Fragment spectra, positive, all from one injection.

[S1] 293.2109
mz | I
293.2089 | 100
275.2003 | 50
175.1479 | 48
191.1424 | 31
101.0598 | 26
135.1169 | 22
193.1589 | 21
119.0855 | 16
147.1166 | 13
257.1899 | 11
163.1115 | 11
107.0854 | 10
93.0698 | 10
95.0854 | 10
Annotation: Level 3: related to the [M+H-H2O]+ ion of 5-hydroxyculmorin, CC1(C)C(O)CCC2(C)C3C(O)CC2(C)C(O)C31, with +C3H4O (+56.0262 Da). That gives C18H29O3+. The link is tentative. Retention time: 10.0 min.
Annotated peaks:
- m/z 293.2089 C18H29O3+ (precursor)
- m/z 275.2003 C18H27O2+ loss of H2O
- m/z 257.1899 C18H25O+ loss of 2 H2O
- m/z 193.1589 C13H21O+
- m/z 191.1424 C13H19O+
- m/z 175.1479 C13H19+
- m/z 163.1115 C11H15O+
- m/z 147.1166 C11H15+
- m/z 135.1169 C10H15+
- m/z 119.0855 C9H11+
- m/z 107.0854 C8H11+
- m/z 95.0854 C7H11+
- m/z 93.0698 C7H9+

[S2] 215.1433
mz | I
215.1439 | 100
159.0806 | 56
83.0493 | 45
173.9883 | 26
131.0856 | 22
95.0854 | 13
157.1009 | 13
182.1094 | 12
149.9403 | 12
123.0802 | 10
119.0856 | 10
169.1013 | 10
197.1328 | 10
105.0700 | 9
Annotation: Composition C15H19O+; not identified further. Retention time: 10.3 min.
Ranked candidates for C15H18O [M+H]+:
- 2-methyl-6-(4-methylphenyl)hepta-2,5-dien-4-one, CC(C)=CC(=O)C=C(C)c1ccc(C)cc1: 0.39
- 4,5-dimethyl-4-(4-methylphenyl)bicyclo[3.1.0]hexan-2-one, Cc1ccc(C2(C)CC(=O)C3CC32C)cc1: 0.03
- not listed: 0.58
Annotated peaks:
- m/z 215.1439 C15H19O+ (precursor)
- m/z 197.1328 C15H17+ loss of H2O
- m/z 182.1094 C14H14+•
- m/z 169.1013 C13H13+ loss of C2H6O
- m/z 159.0806 C11H11O+ loss of C4H8
- m/z 157.1009 C12H13+ loss of C3H6O
- m/z 131.0856 C10H11+ loss of C5H8O
- m/z 123.0802 C8H11O+ loss of C7H8
- m/z 119.0856 C9H11+ loss of C6H8O
- m/z 105.0700 C8H9+
- m/z 95.0854 C7H11+
- m/z 83.0493 C5H7O+

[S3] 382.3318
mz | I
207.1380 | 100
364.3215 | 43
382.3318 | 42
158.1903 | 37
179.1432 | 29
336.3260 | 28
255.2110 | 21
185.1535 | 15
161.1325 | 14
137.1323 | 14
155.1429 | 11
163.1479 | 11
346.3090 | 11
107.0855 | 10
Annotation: Likely formula C23H43NO3 ([M+H]+, ion C23H44NO3+). Retention time: 11.0 min.
Annotated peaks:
- m/z 382.3318 C23H44NO3+ (precursor)
- m/z 364.3215 C23H42NO2+ loss of H2O
- m/z 336.3260 C22H42NO+ loss of CH2O2
- m/z 207.1380 C13H19O2+
- m/z 185.1535 C11H21O2+
- m/z 179.1432 C12H19O+
- m/z 163.1479 C12H19+
- m/z 161.1325 C12H17+
- m/z 158.1903 C10H24N+
- m/z 155.1429 C10H19O+
- m/z 137.1323 C10H17+
- m/z 107.0855 C8H11+

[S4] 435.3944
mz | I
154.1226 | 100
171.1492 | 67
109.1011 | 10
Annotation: Composition C27H51N2O2+; not identified further. Retention time: 11.3 min.
Annotated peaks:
- m/z 171.1492 C9H19N2O+
- m/z 154.1226 C9H16NO+
- m/z 109.1011 C8H13+

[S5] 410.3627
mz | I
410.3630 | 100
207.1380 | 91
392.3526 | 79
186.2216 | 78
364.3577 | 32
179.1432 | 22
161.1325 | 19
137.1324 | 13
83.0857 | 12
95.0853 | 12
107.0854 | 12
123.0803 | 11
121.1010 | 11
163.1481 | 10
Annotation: Likely formula C25H47NO3 ([M+H]+, ion C25H48NO3+). Retention time: 11.5 min.
Annotated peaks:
- m/z 410.3630 C25H48NO3+ (precursor)
- m/z 392.3526 C25H46NO2+ loss of H2O
- m/z 364.3577 C24H46NO+ loss of CH2O2
- m/z 207.1380 C13H19O2+
- m/z 186.2216 C12H28N+
- m/z 179.1432 C12H19O+
- m/z 163.1481 C12H19+
- m/z 161.1325 C12H17+
- m/z 137.1324 C10H17+
- m/z 123.0803 C8H11O+
- m/z 121.1010 C9H13+
- m/z 107.0854 C8H11+
- m/z 95.0853 C7H11+
- m/z 83.0857 C6H11+

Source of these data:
Source given for the study: environmental samples
Instrument: Q Exactive
Preparation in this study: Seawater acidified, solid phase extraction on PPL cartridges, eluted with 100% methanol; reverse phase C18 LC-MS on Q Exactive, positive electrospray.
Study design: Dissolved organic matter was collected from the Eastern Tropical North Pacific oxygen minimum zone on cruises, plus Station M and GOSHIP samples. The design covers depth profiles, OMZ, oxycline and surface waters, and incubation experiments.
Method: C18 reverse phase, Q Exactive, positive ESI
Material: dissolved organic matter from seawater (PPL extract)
Extract: solid phase extraction (PPL), methanol
Data set: Lab ETNP 2017 and 2018
Keywords: DOM, marine metabolomes
